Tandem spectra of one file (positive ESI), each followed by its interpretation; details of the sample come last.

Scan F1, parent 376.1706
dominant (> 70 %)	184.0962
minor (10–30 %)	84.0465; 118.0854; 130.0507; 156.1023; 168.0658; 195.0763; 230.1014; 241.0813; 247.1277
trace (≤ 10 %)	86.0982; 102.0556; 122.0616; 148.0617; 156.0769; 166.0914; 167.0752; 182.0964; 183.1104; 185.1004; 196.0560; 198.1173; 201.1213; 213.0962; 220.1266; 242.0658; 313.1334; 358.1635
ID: Ion C15H26N3O8+, likely [M+H]+ of C15H25N3O8; structure open. Class: Carboxylic acids and derivatives. It comes off at 0.6 min.
Assigned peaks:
  242.0658 C10H12NO6+
  241.0813 C10H13N2O5+
  230.1014 C10H16NO5+
  213.0962 C7H17O7+
  196.0560 C4H10N3O6+
  195.0763 C9H11N2O3+
  184.0962 C9H14NO3+
  182.0964 C13H12N+
  168.0658 C8H10NO3+
  156.1023 C8H14NO2+
  156.0769 C6H10N3O2+
  130.0507 C5H8NO3+
  118.0854 C5H12NO2+
  102.0556 C4H8NO2+
Candidates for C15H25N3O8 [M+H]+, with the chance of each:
  17% CC(C)C(NC(=O)CCC(NC(=O)CCC(N)C(=O)O)C(=O)O)C(=O)O (in silico)
  83% something else

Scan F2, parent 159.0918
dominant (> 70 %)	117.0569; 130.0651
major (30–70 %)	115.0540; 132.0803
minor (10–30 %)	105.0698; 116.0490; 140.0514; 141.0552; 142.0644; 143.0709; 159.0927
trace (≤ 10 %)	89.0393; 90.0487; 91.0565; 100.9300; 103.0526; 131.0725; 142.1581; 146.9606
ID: Ion C10H11N2+, likely [M+H]+ of C10H10N2; structure open. Class: Indoles and derivatives. It comes off at 0.9 min.
Assigned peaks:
  159.0927 C10H11N2+ (precursor)
  142.0644 C10H8N+
  132.0803 C9H10N+
  130.0651 C9H8N+
  117.0569 C8H7N+•
  116.0490 C8H6N+
  115.0540 C9H7+
  105.0698 C8H9+
  89.0393 C7H5+
Candidates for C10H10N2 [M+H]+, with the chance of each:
  39% 1,2,3,4-tetrahydropyrrolo[2,3-b]indole, c1ccc2c3c([nH]c2c1)NCC3
  10% 3-(aziridin-2-yl)-1H-indole, c1ccc2c(C3CN3)c[nH]c2c1
  6% 2-(1H-indol-3-yl)ethanimine, N=CCc1c[nH]c2ccccc12
  45% something else

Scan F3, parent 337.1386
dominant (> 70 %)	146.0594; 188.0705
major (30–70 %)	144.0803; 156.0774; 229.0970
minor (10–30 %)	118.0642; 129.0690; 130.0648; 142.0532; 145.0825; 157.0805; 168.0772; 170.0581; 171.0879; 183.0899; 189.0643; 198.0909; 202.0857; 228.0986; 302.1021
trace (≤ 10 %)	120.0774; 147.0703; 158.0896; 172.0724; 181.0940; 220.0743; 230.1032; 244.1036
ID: Ion C16H21N2O6+, likely [M+H]+ of C16H20N2O6; structure open. It comes off at 0.9 min.
Assigned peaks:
  302.1021 C16H16NO5+
  229.0970 C13H13N2O2+
  228.0986 C11H16O5+•
  202.0857 C12H12NO2+
  198.0909 C13H12NO+
  188.0705 C11H10NO2+
  170.0581 C8H10O4+•
  168.0772 C9H12O3+•
  146.0594 C9H8NO+
  144.0803 C10H10N+
  142.0532 C9H6N2+•
  130.0648 C9H8N+
  129.0690 C10H9+
  118.0642 C8H8N+
Candidates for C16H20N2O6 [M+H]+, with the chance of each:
  11% NC(Cc1cn(C2OCC(O)C(O)C2O)c2ccccc12)C(=O)O
  9% NC(Cc1cn(C2OC(CO)C(O)C2O)c2ccccc12)C(=O)O (in silico)
  8% O=C(O)C1Cc2c([nH]c3ccccc23)C(C(O)C(O)C(O)CO)N1
  7% NC(Cc1c(C2OCC(O)C(O)C2O)[nH]c2ccccc12)C(=O)O
  65% something else

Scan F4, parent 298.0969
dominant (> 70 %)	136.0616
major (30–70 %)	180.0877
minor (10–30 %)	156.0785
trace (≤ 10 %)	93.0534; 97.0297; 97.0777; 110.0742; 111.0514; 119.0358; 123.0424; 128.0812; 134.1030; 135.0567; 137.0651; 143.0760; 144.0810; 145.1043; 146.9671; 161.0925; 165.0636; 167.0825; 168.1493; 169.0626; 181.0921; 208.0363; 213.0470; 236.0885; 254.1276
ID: Ion C11H16N5O3S+, likely [M+H]+ of C11H15N5O3S; structure open. It comes off at 1.0 min.
Assigned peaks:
  180.0877 C7H10N5O+
  136.0616 C5H6N5+
Candidates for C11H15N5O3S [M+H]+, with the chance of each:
  28% 5'-methylthioadenosine, CSCC1OC(n2cnc3c(N)ncnc32)C(O)C1O
  5% CSC1C(O)C(CO)OC1n1cnc2c(N)ncnc21
  67% something else

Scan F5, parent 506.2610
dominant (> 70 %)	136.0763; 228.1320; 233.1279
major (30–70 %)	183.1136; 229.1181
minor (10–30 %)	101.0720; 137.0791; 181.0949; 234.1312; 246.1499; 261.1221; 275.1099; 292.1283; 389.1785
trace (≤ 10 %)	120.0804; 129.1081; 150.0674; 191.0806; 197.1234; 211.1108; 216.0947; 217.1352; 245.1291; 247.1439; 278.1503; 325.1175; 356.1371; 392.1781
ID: Ion C24H36N5O7+, likely [M+H]+ of C24H35N5O7; structure open. Class: Polypeptides. It comes off at 2.4 min.
Assigned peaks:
  292.1283 C14H18N3O4+
  278.1503 C14H20N3O3+
  261.1221 C12H15N5O2+•
  247.1439 C14H19N2O2+
  245.1291 C14H17N2O2+
  233.1279 C13H17N2O2+
  229.1181 C10H17N2O4+
  191.0806 C10H11N2O2+
  136.0763 C8H10NO+
  120.0804 C8H10N+
Candidates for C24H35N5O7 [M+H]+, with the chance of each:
  23% CC(C)C(NC(=O)C(CCC(N)=O)NC(=O)C(Cc1ccc(O)cc1)NC(=O)C1CCCN1)C(=O)O (in silico)
  77% something else

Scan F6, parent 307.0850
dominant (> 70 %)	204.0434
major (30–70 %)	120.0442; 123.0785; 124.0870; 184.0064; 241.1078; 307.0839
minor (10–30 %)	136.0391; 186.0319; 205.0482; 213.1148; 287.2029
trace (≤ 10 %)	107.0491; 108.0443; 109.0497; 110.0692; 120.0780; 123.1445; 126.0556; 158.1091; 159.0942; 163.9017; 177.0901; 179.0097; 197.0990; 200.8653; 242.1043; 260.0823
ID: Ion C13H15N4O3S+, likely [M+H]+ of C13H14N4O3S; structure open. Class: Benzene and substituted derivatives. It comes off at 2.6 min.
Assigned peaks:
  307.0839 C13H15N4O3S+ (precursor)
  241.1078 C13H13N4O+
  204.0434 C6H10N3O3S+
  186.0319 C11H6O3+•
  184.0064 C7H6NO3S+
  136.0391 C7H6NO2+
  126.0556 C6H8NO2+
  124.0870 C6H10N3+
  123.0785 C6H9N3+•
  120.0442 C7H6NO+
  108.0443 C6H6NO+
  107.0491 C7H7O+
Candidates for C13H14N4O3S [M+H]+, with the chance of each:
  45% Cc1cc(C)nc(NS(=O)(=O)c2ccc(NC=O)cc2)n1
  4% C=Nc1ccc(S(=O)(=O)Nc2nc(C)cc(C)n2)cc1O (in silico)
  51% something else

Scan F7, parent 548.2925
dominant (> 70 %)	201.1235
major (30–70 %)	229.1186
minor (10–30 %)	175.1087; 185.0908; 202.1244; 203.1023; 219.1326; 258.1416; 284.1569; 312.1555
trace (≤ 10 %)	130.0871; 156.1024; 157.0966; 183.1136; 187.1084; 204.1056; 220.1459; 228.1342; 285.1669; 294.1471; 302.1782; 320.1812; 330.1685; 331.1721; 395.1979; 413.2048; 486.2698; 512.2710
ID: Ion C23H42N5O10+, likely [M+H]+ of C23H41N5O10; structure open. Class: Carboxylic acids and derivatives. It comes off at 2.7 min.
Assigned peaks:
  512.2710 C23H38N5O8+
  320.1812 C13H26N3O6+
  312.1555 C14H22N3O5+
  284.1569 C8H22N5O6+
  258.1416 C6H20N5O6+
  229.1186 C10H17N2O4+
  203.1023 C8H15N2O4+
  201.1235 C9H17N2O3+
  187.1084 C8H15N2O3+
  185.0908 C6H11N5O2+•
  157.0966 C7H13N2O2+
  156.1024 C8H14NO2+
  130.0871 C6H12NO2+

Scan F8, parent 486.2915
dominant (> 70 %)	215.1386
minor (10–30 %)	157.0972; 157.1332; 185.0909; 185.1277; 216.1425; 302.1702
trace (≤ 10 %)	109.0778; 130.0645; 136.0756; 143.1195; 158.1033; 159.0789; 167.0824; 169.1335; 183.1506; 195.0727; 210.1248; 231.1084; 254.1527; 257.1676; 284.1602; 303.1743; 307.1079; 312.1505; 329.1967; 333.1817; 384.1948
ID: Ion C22H40N5O7+, likely [M+H]+ of C22H39N5O7; structure open. Class: Polypeptides. It comes off at 2.7 min.
Assigned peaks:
  302.1702 C13H24N3O5+
  284.1602 C13H22N3O4+
  215.1386 C10H19N2O3+
  185.1277 C9H17N2O2+
  185.0909 C6H11N5O2+•
  169.1335 C9H17N2O+
  157.1332 C8H17N2O+
  157.0972 C7H13N2O2+
Candidates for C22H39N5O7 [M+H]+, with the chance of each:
  9% CC(C)CC(N)C(=O)NC(C)C(=O)NC(CO)C(=O)N1CCCC1C(=O)NC(C(=O)O)C(C)C (in silico)
  3% CC(C)CC(NC(=O)C(C)N)C(=O)NC(CO)C(=O)N1CCCC1C(=O)NC(C(=O)O)C(C)C (in silico)
  88% something else

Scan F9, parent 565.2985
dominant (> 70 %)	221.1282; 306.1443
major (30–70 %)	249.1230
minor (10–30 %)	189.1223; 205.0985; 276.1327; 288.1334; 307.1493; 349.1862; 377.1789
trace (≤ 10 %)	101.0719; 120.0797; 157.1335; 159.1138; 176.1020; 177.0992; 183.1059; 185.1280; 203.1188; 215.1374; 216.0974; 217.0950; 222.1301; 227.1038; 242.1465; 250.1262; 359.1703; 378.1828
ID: Ion C26H41N6O8+, likely [M+H]+ of C26H40N6O8; structure open. Class: Polypeptides. It comes off at 3.1 min.
Assigned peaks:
  377.1789 C13H25N6O7+
  306.1443 C15H20N3O4+
  288.1334 C15H18N3O3+
  249.1230 C13H17N2O3+
  242.1465 C6H20N5O5+
  227.1038 C11H11N6+
  221.1282 C12H17N2O2+
  216.0974 C8H14N3O4+
  203.1188 C12H15N2O+
  185.1280 C9H17N2O2+
  157.1335 C8H17N2O+

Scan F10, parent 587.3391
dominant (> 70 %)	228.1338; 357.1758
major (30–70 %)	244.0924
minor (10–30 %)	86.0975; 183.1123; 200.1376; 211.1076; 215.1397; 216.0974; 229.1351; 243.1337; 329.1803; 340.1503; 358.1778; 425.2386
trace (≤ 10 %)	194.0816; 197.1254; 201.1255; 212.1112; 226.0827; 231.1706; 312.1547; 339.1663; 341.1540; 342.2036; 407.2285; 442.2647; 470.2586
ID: Ion C26H47N6O9+, likely [M+H]+ of C26H46N6O9; structure open. It comes off at 3.1 min.
Assigned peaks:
  442.2647 C20H36N5O6+
  425.2386 C20H33N4O6+
  357.1758 C15H25N4O6+
  340.1503 C15H22N3O6+
  329.1803 C13H29O9+
  312.1547 C14H22N3O5+
  244.0924 C9H14N3O5+
  243.1337 C11H19N2O4+
  231.1706 C11H23N2O3+
  228.1338 C10H18N3O3+
  226.0827 C9H12N3O4+
  216.0974 C8H14N3O4+
  215.1397 C10H19N2O3+
  211.1076 C10H15N2O3+
  197.1254 C5H17N4O4+

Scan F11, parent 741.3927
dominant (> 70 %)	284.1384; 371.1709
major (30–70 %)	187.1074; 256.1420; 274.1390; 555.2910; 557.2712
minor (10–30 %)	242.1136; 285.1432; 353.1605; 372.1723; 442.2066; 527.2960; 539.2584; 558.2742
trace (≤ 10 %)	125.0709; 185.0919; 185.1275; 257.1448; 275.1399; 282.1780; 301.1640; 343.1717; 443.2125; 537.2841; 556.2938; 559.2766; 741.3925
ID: Ion C36H53N8O9+, likely [M+H]+ of C36H52N8O9; structure open. It comes off at 3.6 min.
Assigned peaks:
  741.3925 C36H53N8O9+ (precursor)
  557.2712 C27H37N6O7+
  555.2910 C28H39N6O6+
  301.1640 C15H25O6+
  284.1384 C16H18N3O2+
  282.1780 C9H24N5O5+
  274.1390 C11H20N3O5+
  242.1136 C10H16N3O4+
  187.1074 C8H15N2O3+
  185.0919 C8H13N2O3+
  125.0709 C6H9N2O+
Candidates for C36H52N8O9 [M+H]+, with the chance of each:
  12% CCC(C)C(NC(=O)C(C)N)C(=O)N1CCCC1C(=O)NC(Cc1c[nH]c2ccccc12)C(=O)NC(CO)C(=O)N1CCCC1C(=O)NC(C)C(=O)O (in silico)
  88% something else

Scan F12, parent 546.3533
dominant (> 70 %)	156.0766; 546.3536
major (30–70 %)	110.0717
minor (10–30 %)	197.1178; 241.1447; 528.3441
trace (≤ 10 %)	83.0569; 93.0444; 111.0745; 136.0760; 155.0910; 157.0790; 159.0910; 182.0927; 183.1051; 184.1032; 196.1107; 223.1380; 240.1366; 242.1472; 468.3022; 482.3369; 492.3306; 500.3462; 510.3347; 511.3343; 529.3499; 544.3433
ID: Ion C30H48N3O6+, likely [M+H]+ of C30H47N3O6; structure open. Class: Steroids and steroid derivatives. It comes off at 4.0 min.
Assigned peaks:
  546.3536 C30H48N3O6+ (precursor)
  528.3441 C30H46N3O5+
  197.1178 C11H17O3+
  156.0766 C6H10N3O2+
  110.0717 C5H8N3+
Candidates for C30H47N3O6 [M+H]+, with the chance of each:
  27% CC(CCC(=O)O)C1CCC2C3C(O)CC4CC(NC(Cc5cnc[nH]5)C(=O)O)CCC4(C)C3CC(O)C12C
  6% His-bMCA, CC(CCC(=O)NC(Cc1cnc[nH]1)C(=O)O)C1CCC2C3C(O)C(O)C4CC(O)CCC4(C)C3CCC12C (in silico)
  67% something else

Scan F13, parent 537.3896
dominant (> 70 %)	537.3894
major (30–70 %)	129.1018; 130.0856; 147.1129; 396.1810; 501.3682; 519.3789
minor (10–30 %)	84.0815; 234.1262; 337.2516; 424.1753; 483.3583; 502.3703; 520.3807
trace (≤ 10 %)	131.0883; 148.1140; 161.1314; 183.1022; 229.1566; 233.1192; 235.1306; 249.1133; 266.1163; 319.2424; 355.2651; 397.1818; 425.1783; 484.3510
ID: Ion C30H53N2O6+, likely [M+H]+ of C30H52N2O6; structure open. It comes off at 4.0 min.
Assigned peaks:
  537.3894 C30H53N2O6+ (precursor)
  519.3789 C30H51N2O5+
  501.3682 C30H49N2O4+
  483.3583 C30H47N2O3+
  233.1192 C17H15N+•
  147.1129 C6H15N2O2+
  130.0856 C6H12NO2+
  129.1018 C6H13N2O+
  84.0815 C5H10N+

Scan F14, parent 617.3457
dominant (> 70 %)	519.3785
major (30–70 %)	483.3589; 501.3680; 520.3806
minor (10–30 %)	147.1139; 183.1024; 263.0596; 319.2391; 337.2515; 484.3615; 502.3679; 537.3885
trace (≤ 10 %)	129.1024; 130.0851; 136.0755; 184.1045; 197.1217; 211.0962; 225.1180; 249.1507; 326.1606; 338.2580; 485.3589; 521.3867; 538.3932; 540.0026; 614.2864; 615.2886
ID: Ion C30H53N2O9S+, likely [M+H]+ of C30H52N2O9S; structure open. Class: Steroids and steroid derivatives. It comes off at 4.2 min.
Assigned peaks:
  537.3885 C30H53N2O6+
  519.3785 C30H51N2O5+
  485.3589 C26H49N2O6+
  326.1606 C16H24NO6+
  319.2391 C19H31N2O2+
  211.0962 C11H15O4+
  136.0755 C8H10NO+
  129.1024 C6H13N2O+
Candidates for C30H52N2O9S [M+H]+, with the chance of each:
  11% CC(CCC(=O)NC(CCCCN)C(=O)O)C1CCC2C3C(O)CC4CC(OS(=O)(=O)O)CCC4(C)C3CC(O)C12C (in silico)
  89% something else

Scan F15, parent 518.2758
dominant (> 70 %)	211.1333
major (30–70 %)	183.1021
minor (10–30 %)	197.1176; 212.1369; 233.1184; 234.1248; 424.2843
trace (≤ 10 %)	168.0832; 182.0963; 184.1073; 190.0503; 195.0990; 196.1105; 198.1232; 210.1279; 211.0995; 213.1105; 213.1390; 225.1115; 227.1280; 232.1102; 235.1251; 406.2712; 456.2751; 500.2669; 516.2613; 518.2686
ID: No annotation. It comes off at 4.2 min.

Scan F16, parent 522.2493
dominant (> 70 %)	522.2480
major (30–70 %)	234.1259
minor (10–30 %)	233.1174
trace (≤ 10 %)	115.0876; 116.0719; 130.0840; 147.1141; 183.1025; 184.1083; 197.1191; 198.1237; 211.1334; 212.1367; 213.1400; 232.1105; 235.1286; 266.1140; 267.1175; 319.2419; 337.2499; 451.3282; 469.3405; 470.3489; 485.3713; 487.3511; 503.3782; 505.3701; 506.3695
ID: No confident match or formula. It comes off at 4.3 min.

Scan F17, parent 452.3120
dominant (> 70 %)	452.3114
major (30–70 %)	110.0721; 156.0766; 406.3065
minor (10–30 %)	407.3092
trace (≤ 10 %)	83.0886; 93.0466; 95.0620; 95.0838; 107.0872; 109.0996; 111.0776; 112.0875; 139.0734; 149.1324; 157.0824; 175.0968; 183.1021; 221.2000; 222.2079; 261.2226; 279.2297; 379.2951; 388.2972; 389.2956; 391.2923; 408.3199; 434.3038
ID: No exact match. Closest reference: FA 18:2 amide of histidine ([M+H]+ 418.3064), shifted by +34.0055 (+H2O2). That gives C24H41N3O5 ([M+H]+). The scaffold is a hypothesis. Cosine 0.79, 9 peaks. It comes off at 4.5 min.
Assigned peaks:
  452.3114 C24H42N3O5+ (precursor)
  406.3065 C23H40N3O3+
  156.0766 C6H10N3O2+
  112.0875 C5H10N3+
  110.0721 C5H8N3+

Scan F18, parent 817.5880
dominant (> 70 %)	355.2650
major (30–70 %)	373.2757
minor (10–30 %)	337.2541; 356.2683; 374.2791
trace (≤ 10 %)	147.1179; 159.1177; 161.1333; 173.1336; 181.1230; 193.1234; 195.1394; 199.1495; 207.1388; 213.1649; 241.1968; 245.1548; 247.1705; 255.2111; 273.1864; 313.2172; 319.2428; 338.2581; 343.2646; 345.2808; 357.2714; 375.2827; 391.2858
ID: Unknown. It comes off at 4.8 min.

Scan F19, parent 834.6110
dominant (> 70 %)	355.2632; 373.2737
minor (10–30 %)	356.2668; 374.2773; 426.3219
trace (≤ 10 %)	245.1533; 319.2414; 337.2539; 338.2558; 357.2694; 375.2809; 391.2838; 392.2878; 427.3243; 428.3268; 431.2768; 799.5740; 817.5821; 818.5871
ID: Ion formula C48H84NO10+; adduct and structure open. It comes off at 5.2 min.
Assigned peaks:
  426.3219 C24H44NO5+
  391.2838 C24H39O4+
  373.2737 C24H37O3+
  355.2632 C24H35O2+

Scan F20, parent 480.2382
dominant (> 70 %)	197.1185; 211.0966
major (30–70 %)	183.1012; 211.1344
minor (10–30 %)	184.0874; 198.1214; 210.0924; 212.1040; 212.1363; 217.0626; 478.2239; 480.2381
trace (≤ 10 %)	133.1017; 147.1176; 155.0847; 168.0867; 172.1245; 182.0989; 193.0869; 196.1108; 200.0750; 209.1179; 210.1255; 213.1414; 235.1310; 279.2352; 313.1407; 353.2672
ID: No confident match or formula. It comes off at 5.5 min.

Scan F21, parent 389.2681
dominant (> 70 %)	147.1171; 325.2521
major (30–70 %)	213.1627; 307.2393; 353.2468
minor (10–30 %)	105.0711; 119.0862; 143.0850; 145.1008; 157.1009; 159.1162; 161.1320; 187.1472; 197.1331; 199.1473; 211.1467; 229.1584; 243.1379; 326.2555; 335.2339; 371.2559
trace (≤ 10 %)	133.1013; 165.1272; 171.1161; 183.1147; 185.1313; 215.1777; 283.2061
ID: Ion formula C24H37O4+; adduct and structure open. Class: Steroids and steroid derivatives. It comes off at 5.7 min.
Assigned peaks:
  353.2468 C24H33O2+
  325.2521 C23H33O+
  283.2061 C20H27O+
  243.1379 C16H19O2+
  229.1584 C16H21O+
  199.1473 C15H19+
  197.1331 C15H17+
  187.1472 C14H19+
  171.1161 C13H15+
  165.1272 C11H17O+
  161.1320 C12H17+
  159.1162 C12H15+
  157.1009 C12H13+
  147.1171 C11H15+
  145.1008 C11H13+
  143.0850 C11H11+
  133.1013 C10H13+
  119.0862 C9H11+

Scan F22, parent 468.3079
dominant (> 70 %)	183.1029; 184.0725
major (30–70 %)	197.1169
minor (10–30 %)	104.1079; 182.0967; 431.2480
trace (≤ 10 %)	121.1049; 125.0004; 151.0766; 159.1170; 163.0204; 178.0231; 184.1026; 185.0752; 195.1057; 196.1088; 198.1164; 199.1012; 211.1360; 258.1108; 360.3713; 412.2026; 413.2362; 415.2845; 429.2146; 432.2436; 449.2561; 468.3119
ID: Lipid: LPC 14:0 (C22H46NO7P, [M+H]+). It comes off at 5.9 min.
Assigned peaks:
  468.3119 C22H47NO7P+ (precursor)
  197.1169 C11H17O3+
  196.1088 C7H19NO3P+
  184.0725 C5H15NO4P+
  182.0967 C13H12N+
  159.1170 C12H15+
  125.0004 C2H6O4P+
  104.1079 C5H14NO+

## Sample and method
Sample origin: Mus musculus
Instrument: impact
This injection: health: healthy; material: caecum tissue; method: C18 RP-UHPLC, Bruker Maxis Impact, positive ESI; extract: methanol-water (1:1)
Project: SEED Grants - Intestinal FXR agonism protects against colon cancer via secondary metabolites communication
